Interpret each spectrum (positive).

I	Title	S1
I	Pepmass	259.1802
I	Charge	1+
172.0757 <32.3> [C11H10NO+ (C5H13N lost)] | 186.0914 <9.5> [C12H12NO+ (C4H11N lost)] | 242.1539 <100.0> [C16H20NO+ (NH3 lost)] | 259.1804 <23.3> [C16H23N2O+ (precursor)]
Result: Likely formula C16H22N2O ([M+H]+, ion C16H23N2O+). It comes off at 8.2 min.

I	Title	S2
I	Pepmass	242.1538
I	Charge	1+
146.0602 <7.4> [C9H8NO+ (C7H12 lost)] | 160.0758 <4.9> [C10H10NO+ (C6H10 lost)] | 170.0601 <12.3> [C11H8NO+ (C5H12 lost)] | 171.0680 <9.3> | 172.0757 <100.0> [C11H10NO+ (C5H10 lost)]
185.0837 <13.6> [C12H11NO+•] | 186.0915 <33.8> [C12H12NO+ (C4H8 lost)] | 199.0993 <9.7> | 200.1072 <9.1> [C13H14NO+ (C3H6 lost)] | 242.1539 <73.8> [C16H20NO+ (precursor)]
Result: Ion formula C16H20NO+; adduct and structure open. It comes off at 8.2 min.

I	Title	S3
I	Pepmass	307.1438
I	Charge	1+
149.0599 <7.8> [C9H9O2+] | 160.0758 <8.0> [C10H10NO+] | 188.0945 <19.6> [C11H12N2O+•] | 190.0738 <12.1> [C10H10N2O2+•] | 198.0790 <7.9> [C12H10N2O+•]
202.0740 <11.8> [C11H10N2O2+•] | 264.1018 <5.7> [C17H14NO2+ (C2H5N lost)] | 272.1068 <12.8> [C19H14NO+ (H2O + NH3 lost)] | 289.1334 <23.8> [C19H17N2O+ (H2O lost)] | 307.1436 <100.0> [C19H19N2O2+ (precursor)]
Result: Likely formula C19H18N2O2 ([M+H]+, ion C19H19N2O2+). It comes off at 8.2 min.
Candidates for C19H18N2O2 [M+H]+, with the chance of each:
O=C(NCCc1c[nH]c2ccc(O)cc12)C1Cc2ccccc21 (in silico) 0.14
N-[2-(5-hydroxy-1H-indol-3-yl)ethyl]-3-phenylprop-2-enamide, O=C(C=Cc1ccccc1)NCCc1c[nH]c2ccc(O)cc12 0.10
none of these 0.76

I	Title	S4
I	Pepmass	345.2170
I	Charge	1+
160.0757 <12.0> [C10H10NO+] | 316.1905 <32.9> [C19H26NO3+ (CH3N lost)] | 328.1905 <100.0> [C20H26NO3+ (NH3 lost)] | 345.2170 <36.6> [C20H29N2O3+ (precursor)]
Result: Level 3: related to the [M+NH4]+ ion of Piperine, O=C(C=CC=Cc1ccc2c(c1)OCO2)N1CCCCC1, with +C3H6 (+42.0470 Da). Likely C20H25NO3, observed as [M+NH4]+. Treat the relationship as a lead only. It comes off at 8.2 min.

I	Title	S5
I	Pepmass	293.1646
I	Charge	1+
119.0856 <96.8> [C9H11+] | 160.1122 <3.8> | 174.0788 <10.9> [C10H10N2O+•] | 187.0867 <31.3> [C11H11N2O+] | 250.1226 <31.0> [C17H16NO+ (C2H5N lost)]
264.1381 <11.9> [C18H18NO+ (CH3N lost)] | 276.1382 <46.6> [C19H18NO+ (NH3 lost)] | 293.1646 <100.0> [C19H21N2O+ (precursor)]
Result: Ion formula C19H21N2O+; adduct and structure open. It comes off at 8.3 min.

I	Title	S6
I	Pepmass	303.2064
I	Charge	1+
156.1385 <21.0> [C9H18NO+] | 160.0758 <100.0> [C10H10NO+] | 189.1023 <25.0> [C11H13N2O+] | 280.8676 <3.4> | 303.2066 <22.1> [C18H27N2O2+ (precursor)]
Result: Likely formula C18H26N2O2 ([M+H]+, ion C18H27N2O2+). It comes off at 8.3 min.
Candidates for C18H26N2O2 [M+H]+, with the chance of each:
CCCCCC(=O)CCNCCc1c[nH]c2ccc(O)cc12 (in silico) 0.14
CCCCCCCC(=O)NCCc1c[nH]c2ccc(O)cc12 (in silico) 0.06
none of these 0.80

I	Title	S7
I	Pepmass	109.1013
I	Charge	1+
53.0392 <5.9> [C4H5+ (C4H8 lost)] | 55.0548 <7.4> [C4H7+ (C4H6 lost)] | 67.0547 <100.0> [C5H7+ (C3H6 lost)] | 69.0703 <4.6> [C5H9+ (C3H4 lost)] | 79.0546 <8.4> [C6H7+ (C2H6 lost)]
81.0339 <4.2> | 81.0702 <36.5> [C6H9+ (C2H4 lost)] | 107.0856 <3.1> | 109.1013 <86.2> [C8H13+ (precursor)]
Result: Ion formula C8H13+; adduct and structure open. It comes off at 8.3 min.

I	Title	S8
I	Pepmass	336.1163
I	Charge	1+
130.0653 <43.5> [C9H8N+] | 146.0602 <25.9> [C9H8NO+] | 175.0867 <17.6> [C10H11N2O+] | 189.1024 <12.7> [C11H13N2O+] | 190.0322 <16.8> [C10H8NOS+]
219.0588 <69.0> [C11H11N2OS+] | 274.1098 <17.0> [C18H14N2O+•] | 307.0898 <100.0> [C18H15N2OS+ (CH3N lost)] | 319.0899 <28.8> [C19H15N2OS+ (NH3 lost)] | 336.1163 <36.0> [C19H18N3OS+ (precursor)]
Result: Likely formula C19H17N3OS ([M+H]+, ion C19H18N3OS+). It comes off at 8.3 min.

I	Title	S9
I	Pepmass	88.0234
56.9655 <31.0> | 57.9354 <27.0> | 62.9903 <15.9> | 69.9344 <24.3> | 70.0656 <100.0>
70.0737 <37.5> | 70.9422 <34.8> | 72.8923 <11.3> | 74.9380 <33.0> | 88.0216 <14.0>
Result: Unassigned. It comes off at 8.4 min.

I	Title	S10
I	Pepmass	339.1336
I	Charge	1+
91.0545 <16.0> [C7H7+] | 120.0808 <30.2> [C8H10N+] | 132.0809 <13.5> [C9H10N+] | 148.0758 <58.3> [C9H10NO+] | 176.0707 <68.1> [C10H10NO2+]
202.0739 <21.9> [C11H10N2O2+•] | 293.1282 <63.2> [C18H17N2O2+ (CH2O2 lost)] | 311.1389 <46.8> [C18H19N2O3+ (CO lost)] | 321.1232 <100.0> [C19H17N2O3+ (H2O lost)] | 339.1335 <93.3> [C19H19N2O4+ (precursor)]
Result: Likely formula C19H18N2O4 ([M+H]+, ion C19H19N2O4+). It comes off at 8.4 min.

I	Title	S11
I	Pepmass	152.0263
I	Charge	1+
88.0045 <2.6> | 97.0097 <2.6> | 117.0574 <56.6> [C8H7N+•] | 125.0153 <14.2> [C7H6Cl+ (HCN lost)] | 152.0263 <100.0> [C8H7ClN+ (precursor)]
Result: Likely formula C8H6ClN ([M+H]+, ion C8H7ClN+). It comes off at 8.4 min.
Candidates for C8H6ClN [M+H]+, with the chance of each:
6-chloro-1H-indole, Clc1ccc2cc[nH]c2c1 0.29
4-chloro-1H-cyclopenta[b]pyridine, Clc1cc[nH]c2cccc1-2 0.04
3-(4-chlorophenyl)-2H-azirine, Clc1ccc(C2=NC2)cc1 0.03
none of these 0.64

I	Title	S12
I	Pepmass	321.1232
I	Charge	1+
105.0336 <29.2> [C7H5O+] | 174.0789 <4.6> | 188.0946 <5.8> | 201.0660 <19.3> [C11H9N2O2+] | 202.0739 <15.2> [C11H10N2O2+•]
275.1177 <10.0> [C18H15N2O+ (CH2O2 lost)] | 276.1018 <27.3> [C18H14NO2+ (CH3NO lost)] | 293.1283 <60.4> [C18H17N2O2+ (CO lost)] | 303.1128 <15.7> [C19H15N2O2+ (H2O lost)] | 321.1232 <100.0> [C19H17N2O3+ (precursor)]
Result: Ion formula C19H17N2O3+; adduct and structure open. It comes off at 8.5 min.

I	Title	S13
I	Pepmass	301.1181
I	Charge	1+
92.0328 <6.1> | 226.0736 <17.0> [C13H10N2O2+•] | 229.0971 <18.6> [C13H13N2O2+ (C3H4O2 lost)] | 236.8779 <10.3> | 240.0894 <6.2>
241.0972 <86.3> [C14H13N2O2+ (C2H4O2 lost)] | 254.8890 <5.1> | 255.1127 <50.6> [C15H15N2O2+ (CH2O2 lost)] | 283.1075 <100.0> [C16H15N2O3+ (H2O lost)] | 301.1179 <32.7> [C16H17N2O4+ (precursor)]
Result: Likely formula C16H16N2O4 ([M+H]+, ion C16H17N2O4+). It comes off at 8.5 min.
Candidates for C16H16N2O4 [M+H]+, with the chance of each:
C=CC1=C(C)C(=CC2=NC(=O)C(CCC(=O)O)=C2C)NC1=O 0.16
none of these 0.84

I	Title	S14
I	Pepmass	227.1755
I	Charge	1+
75.0264 <4.4> | 86.0968 <100.0> [C5H12N+] | 93.0370 <6.6> | 114.0914 <8.0> [C6H12NO+] | 154.1592 <19.4> [C10H20N+ (C2H3NO2 lost)]
182.1544 <16.9> [C11H20NO+ (CH3NO lost)] | 185.0711 <12.0> | 199.1807 <21.3> [C11H23N2O+ (CO lost)] | 213.0663 <12.4> | 227.1754 <55.8> [C12H23N2O2+ (precursor)]
Result: Likely formula C12H22N2O2 ([M+H]+, ion C12H23N2O2+). It comes off at 8.6 min.
Candidates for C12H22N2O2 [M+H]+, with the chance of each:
Cyclo(L-leucyl-leucyl), CC(C)CC1NC(=O)C(CC(C)C)NC1=O 0.51
Cyclo-(Leu-Ile), CCC(C)C1N=C(O)C(CC(C)C)N=C1O 0.04
none of these 0.45

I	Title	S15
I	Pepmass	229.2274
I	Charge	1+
72.0811 <32.2> [C4H10N+] | 75.0265 <12.3> | 81.0703 <7.7> [C6H9+] | 93.0369 <27.9> | 95.0857 <9.4> [C7H11+]
119.0855 <9.1> [C9H11+] | 169.1044 <20.7> | 211.1149 <25.0> | 212.2012 <100.0> [C13H26NO+ (NH3 lost)] | 229.2272 <46.0> [C13H29N2O+ (precursor)]
Result: Likely formula C13H28N2O ([M+H]+, ion C13H29N2O+). It comes off at 8.7 min.

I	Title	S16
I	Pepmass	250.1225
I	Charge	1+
91.0544 <20.1> [C7H7+] | 117.0699 <6.6> [C9H9+] | 131.0730 <2.5> | 146.0602 <1.3> | 159.0679 <42.8> [C10H9NO+•]
221.0834 <1.3> | 222.1277 <7.9> [C16H16N+ (CO lost)] | 250.1225 <100.0> [C17H16NO+ (precursor)]
Result: Ion formula C17H16NO+; adduct and structure open. It comes off at 8.7 min.

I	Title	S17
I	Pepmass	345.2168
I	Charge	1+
146.0601 <6.0> [C9H8NO+] | 160.0757 <2.9> [C10H10NO+] | 172.0757 <21.5> [C11H10NO+] | 174.0914 <3.0> [C11H12NO+] | 185.0835 <3.5>
186.0914 <5.4> [C12H12NO+] | 268.1693 <3.4> [C18H22NO+ (C2H7NO2 lost)] | 296.1642 <14.9> [C19H22NO2+ (CH7NO lost)] | 328.1905 <60.4> [C20H26NO3+ (NH3 lost)] | 345.2170 <100.0> [C20H29N2O3+ (precursor)]
Result: Ion formula C20H29N2O3+; adduct and structure open. It comes off at 8.7 min.

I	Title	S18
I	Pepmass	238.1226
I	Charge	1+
91.0545 <12.5> [C7H7+] | 92.0578 <2.0> | 94.0289 <1.6> [C5H4NO+] | 111.0227 <1.6> | 114.9750 <1.4>
146.0602 <8.5> [C9H8NO+ (C7H8 lost)] | 147.0635 <2.4> | 147.0681 <11.6> [C9H9NO+•] | 163.8273 <1.5> | 238.1226 <100.0> [C16H16NO+ (precursor)]
Result: Ion formula C16H16NO+; adduct and structure open. It comes off at 8.7 min.

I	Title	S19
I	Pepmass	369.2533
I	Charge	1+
96.0810 <1.6> | 135.1170 <2.4> [C10H15+] | 160.0757 <52.7> [C10H10NO+] | 175.1482 <2.5> [C13H19+] | 192.1748 <28.3> [C13H22N+]
210.1854 <22.8> [C13H24NO+] | 369.2534 <100.0> [C23H33N2O2+ (precursor)]
Result: Ion formula C23H33N2O2+; adduct and structure open. It comes off at 8.8 min.

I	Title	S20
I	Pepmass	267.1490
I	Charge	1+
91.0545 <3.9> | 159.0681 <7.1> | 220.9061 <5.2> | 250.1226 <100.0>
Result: Not annotated. It comes off at 8.8 min.

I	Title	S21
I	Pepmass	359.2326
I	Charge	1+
160.0757 <13.9> [C10H10NO+] | 296.1642 <3.5> | 330.2061 <34.7> [C20H28NO3+ (CH3N lost)] | 342.2061 <100.0> [C21H28NO3+ (NH3 lost)] | 359.2327 <46.7> [C21H31N2O3+ (precursor)]
Result: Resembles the [M+NH4]+ spectrum of Piperine (O=C(C=CC=Cc1ccc2c(c1)OCO2)N1CCCCC1, m/z 303.1703); the precursor differs by +C4H8. That gives C21H27NO3 ([M+NH4]+). Treat the relationship as a lead only. It comes off at 8.8 min.

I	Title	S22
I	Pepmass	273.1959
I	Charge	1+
172.0758 <31.2> [C11H10NO+] | 186.0914 <11.7> [C12H12NO+ (C5H13N lost)] | 256.1695 <100.0> [C17H22NO+ (NH3 lost)] | 273.1961 <27.4> [C17H25N2O+ (precursor)]
Result: Likely formula C17H24N2O ([M+H]+, ion C17H25N2O+). It comes off at 8.9 min.
Candidates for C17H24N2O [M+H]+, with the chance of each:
1-hexyl-2,3,4,9-tetrahydro-1H-pyrido[3,4-b]indol-6-ol, CCCCCCC1NCCc2c1[nH]c1ccc(O)cc21 0.39
CCCCCC1NCCc2c1[nH]c1ccc(OC)cc21 0.03
none of these 0.58

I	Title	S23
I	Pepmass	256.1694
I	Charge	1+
146.0604 <7.0> [C9H8NO+] | 160.0756 <5.7> [C10H10NO+ (C7H12 lost)] | 170.0602 <14.1> [C11H8NO+ (C6H14 lost)] | 172.0758 <100.0> [C11H10NO+ (C6H12 lost)] | 174.0914 <5.4> [C11H12NO+ (C6H10 lost)]
185.0838 <8.8> | 186.0914 <34.0> [C12H12NO+ (C5H10 lost)] | 199.0994 <6.8> | 200.1072 <10.8> [C13H14NO+ (C4H8 lost)] | 256.1696 <80.4> [C17H22NO+ (precursor)]
Result: Ion formula C17H22NO+; adduct and structure open. Co-elutes with S22, which gives this ion as a fragment: possibly formed in the source. It comes off at 8.9 min.

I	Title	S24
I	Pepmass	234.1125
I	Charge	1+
105.0700 <13.5> [C8H9+] | 120.0809 <19.1> [C8H10N+] | 121.0649 <13.7> [C8H9O+] | 130.0653 <15.6> [C9H8N+] | 131.0493 <6.3> [C9H7O+]
146.0966 <31.6> [C10H12N+ (C3H4O3 lost)] | 156.0811 <6.0> [C11H10N+ (C2H6O3 lost)] | 174.0915 <100.0> [C11H12NO+ (C2H4O2 lost)] | 206.1178 <8.4> [C12H16NO2+ (CO lost)] | 234.1125 <72.3> [C13H16NO3+ (precursor)]
Result: Ion formula C13H16NO3+; adduct and structure open. It comes off at 8.9 min.

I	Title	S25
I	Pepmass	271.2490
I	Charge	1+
72.0812 <2.9> [C4H10N+] | 114.1027 <8.1> [C5H12N3+] | 115.0867 <4.0> [C5H11N2O+] | 211.2170 <5.8> [C13H27N2+ (CH4N2O lost)] | 212.2010 <19.3> [C13H26NO+ (CH5N3 lost)]
229.2274 <1.5> [C13H29N2O+ (CH2N2 lost)] | 247.8936 <1.9> | 254.2226 <19.3> [C14H28N3O+ (NH3 lost)] | 256.8992 <2.0> | 271.2491 <100.0> [C14H31N4O+ (precursor)]
Result: Likely formula C14H30N4O ([M+H]+, ion C14H31N4O+). It comes off at 9.0 min.

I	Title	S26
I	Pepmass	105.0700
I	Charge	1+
53.0392 <7.1> [C4H5+ (C4H4 lost)] | 79.0546 <25.9> [C6H7+ (C2H2 lost)] | 95.0494 <5.9> | 103.0544 <15.8> | 105.0700 <100.0> [C8H9+ (precursor)]
Result: Ion formula C8H9+; adduct and structure open. It comes off at 9.1 min.

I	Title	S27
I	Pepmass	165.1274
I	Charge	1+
67.0547 <6.3> [C5H7+ (C6H10O lost)] | 81.0702 <16.8> [C6H9+ (C5H8O lost)] | 91.0544 <6.5> [C7H7+ (C4H10O lost)] | 93.0701 <8.3> [C7H9+ (C4H8O lost)] | 105.0700 <17.3> [C8H9+ (C3H8O lost)]
107.0856 <10.7> [C8H11+ (C3H6O lost)] | 119.0856 <11.3> [C9H11+ (C2H6O lost)] | 121.1012 <21.2> [C9H13+ (C2H4O lost)] | 147.1169 <50.0> [C11H15+ (H2O lost)] | 165.1275 <100.0> [C11H17O+ (precursor)]
Result: Ion formula C11H17O+; adduct and structure open. It comes off at 9.1 min.

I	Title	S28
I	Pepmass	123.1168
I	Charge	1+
57.0705 <3.7> | 67.0547 <13.8> [C5H7+ (C4H8 lost)] | 79.0546 <6.8> [C6H7+ (C3H8 lost)] | 81.0702 <100.0> [C6H9+ (C3H6 lost)] | 95.0857 <9.3> [C7H11+ (C2H4 lost)]
123.1168 <33.7> [C9H15+ (precursor)]
Result: Ion formula C9H15+; adduct and structure open. It comes off at 9.1 min.

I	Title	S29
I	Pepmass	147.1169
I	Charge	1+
55.0549 <3.2> [C4H7+ (C7H8 lost)] | 67.0547 <4.8> [C5H7+ (C6H8 lost)] | 79.0546 <2.7> | 81.0702 <3.4> [C6H9+ (C5H6 lost)] | 91.0545 <19.6> [C7H7+ (C4H8 lost)]
93.0701 <2.8> [C7H9+ (C4H6 lost)] | 105.0700 <67.5> [C8H9+ (C3H6 lost)] | 119.0856 <54.1> [C9H11+ (C2H4 lost)] | 123.9644 <3.3> | 147.1169 <100.0> [C11H15+ (precursor)]
Result: Ion formula C11H15+; adduct and structure open. It comes off at 9.2 min.

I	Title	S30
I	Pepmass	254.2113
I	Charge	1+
62.0606 <100.0> [C2H8NO+] | 81.0702 <5.6> [C6H9+] | 95.0858 <10.6> [C7H11+] | 109.1013 <13.6> [C8H13+] | 133.1013 <3.6>
175.1483 <14.5> [C13H19+ (C2H9NO2 lost)] | 193.1589 <6.0> [C13H21O+ (C2H7NO lost)] | 236.2007 <4.1> [C15H26NO+ (H2O lost)] | 237.1853 <3.6> | 254.2114 <52.3> [C15H28NO2+ (precursor)]
Result: Lipid: NAE 13:2 (C15H27NO2, [M+H]+). It comes off at 9.2 min.

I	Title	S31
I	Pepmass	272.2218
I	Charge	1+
62.0606 <100.0> [C2H8NO+] | 81.0702 <3.1> | 95.0857 <7.6> [C7H11+] | 109.1013 <13.0> [C8H13+] | 133.1013 <3.5>
175.1482 <11.6> [C13H19+ (C2H11NO3 lost)] | 193.1589 <7.2> [C13H21O+ (C2H9NO2 lost)] | 237.1853 <3.1> | 254.2113 <80.6> [C15H28NO2+ (H2O lost)] | 272.2219 <31.6> [C15H30NO3+ (precursor)]
Result: Likely formula C15H29NO3 ([M+H]+, ion C15H30NO3+). It comes off at 9.2 min.
Candidates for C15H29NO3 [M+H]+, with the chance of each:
CC(=O)CCCCCCCCCCC(=O)NCCO (in silico) 0.14
none of these 0.86

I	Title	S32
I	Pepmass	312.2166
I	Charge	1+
56.0501 <3.0> | 102.0551 <29.8> [C4H8NO2+] | 135.1169 <3.6> | 175.1482 <3.7> | 184.0970 <4.3> [C9H14NO3+]
247.8704 <4.5> | 294.2062 <100.0> [C17H28NO3+ (H2O lost)] | 312.2168 <50.5> [C17H30NO4+ (precursor)]
Result: Ion formula C17H30NO4+; adduct and structure open. It comes off at 9.2 min.

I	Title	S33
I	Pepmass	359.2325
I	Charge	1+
146.0601 <4.8> [C9H8NO+] | 160.0760 <2.9> [C10H10NO+] | 172.0758 <16.8> [C11H10NO+] | 174.0917 <3.3> [C11H12NO+] | 186.0914 <4.3> [C12H12NO+]
268.1696 <2.5> [C18H22NO+ (C3H9NO2 lost)] | 296.1644 <9.3> [C19H22NO2+ (C2H9NO lost)] | 342.1492 <5.7> | 342.2062 <35.4> [C21H28NO3+ (NH3 lost)] | 359.2328 <100.0> [C21H31N2O3+ (precursor)]
Result: Likely formula C21H30N2O3 ([M+H]+, ion C21H31N2O3+). It comes off at 9.2 min.

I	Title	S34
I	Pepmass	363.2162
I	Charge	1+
97.0650 <5.0> [C6H9O+] | 121.0648 <22.3> [C8H9O+] | 157.1015 <3.8> [C12H13+] | 160.0760 <7.4> | 267.1743 <3.5> [C19H23O+ (C2H8O4 lost)]
269.1897 <5.0> [C19H25O+ (C2H6O4 lost)] | 309.1848 <9.0> [C21H25O2+ (3 H2O lost)] | 327.1952 <12.7> [C21H27O3+ (2 H2O lost)] | 345.2059 <3.9> [C21H29O4+ (H2O lost)] | 363.2163 <100.0> [C21H31O5+ (precursor)]
Result: Level 3: C21H30O5 | [M+H]+ | Hydrocortisone or isomer | CC12CCC(=O)C=C1CCC1C2C(O)CC2(C)C1CCC2(O)C(=O)CO. It comes off at 9.2 min.

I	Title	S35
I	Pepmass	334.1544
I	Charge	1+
130.0652 <76.5> [C9H8N+] | 144.0445 <24.0> [C9H6NO+] | 188.0707 <5.7> [C11H10NO2+] | 189.1026 <20.4> [C11H13N2O+] | 217.0973 <100.0> [C12H13N2O2+]
229.0970 <7.2> [C13H13N2O2+] | 241.0973 <7.2> [C14H13N2O2+ (C6H7N lost)] | 245.1073 <34.6> [C17H13N2+ (C3H7NO2 lost)] | 273.1025 <15.9> [C18H13N2O+ (C2H7NO lost)] | 334.1550 <89.5> [C20H20N3O2+ (precursor)]
Result: Likely formula C20H19N3O2 ([M+H]+, ion C20H20N3O2+). It comes off at 9.3 min.

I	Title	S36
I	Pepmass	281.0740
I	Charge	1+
132.0445 <6.3> [C8H6NO+] | 148.0216 <7.1> [C8H6NS+] | 164.0165 <47.3> [C8H6NOS+] | 233.1073 <20.4> [C16H13N2+ (OS lost)] | 264.0714 <75.0> [C16H12N2S+•]
281.0742 <100.0> [C16H13N2OS+ (precursor)]
Result: Likely formula C16H12N2OS ([M+H]+, ion C16H13N2OS+). It comes off at 9.3 min.
Candidates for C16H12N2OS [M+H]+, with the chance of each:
3-(1H-indol-3-ylsulfinyl)-1H-indole, O=S(c1c[nH]c2ccccc12)c1c[nH]c2ccccc12 0.34
2-(1H-indol-2-ylsulfinyl)-1H-indole, O=S(c1cc2ccccc2[nH]1)c1cc2ccccc2[nH]1 0.10
none of these 0.56

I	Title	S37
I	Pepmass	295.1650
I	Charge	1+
79.0546 <22.8> [C6H7+] | 83.0495 <11.5> [C5H7O+] | 83.0607 <14.5> [C4H7N2+] | 84.0447 <11.1> [C4H6NO+] | 93.0701 <31.9> [C7H9+]
101.0711 <18.9> [C4H9N2O+] | 107.0857 <10.5> [C8H11+] | 121.1013 <20.7> [C9H13+] | 129.0659 <100.0> [C5H9N2O2+] | 149.0963 <24.9> [C10H13O+]
Result: Likely formula C15H22N2O4 ([M+H]+, ion C15H23N2O4+). It comes off at 9.4 min.

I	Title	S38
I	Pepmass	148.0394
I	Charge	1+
53.0392 <1.9> | 84.0447 <3.3> | 92.0496 <4.9> [C6H6N+ (C2O2 lost)] | 95.0495 <1.4> | 97.0078 <1.2>
106.0733 <2.3> | 120.0445 <23.5> [C7H6NO+ (CO lost)] | 120.0809 <1.5> | 130.0288 <5.2> | 148.0394 <100.0> [C8H6NO2+ (precursor)]
Result: Likely formula C8H5NO2 ([M+H]+, ion C8H6NO2+). It comes off at 9.4 min.
Candidates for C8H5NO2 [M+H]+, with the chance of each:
Isatin, O=C1C(O)=Nc2ccccc21 0.38
Phthalimide, O=C1N=C(O)c2ccccc21 0.08
none of these 0.54

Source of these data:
Sample origin: Caenorhabditis elegans
MS platform: Q Exactive HF
Sample metadata: material: worm body (endo-metabolome); method: positive mode, MS2 top10; genotype: wild type; strain: N2 (wild type)
Project: Serotonin biosynthesis and metabolism in C. elegans
Repository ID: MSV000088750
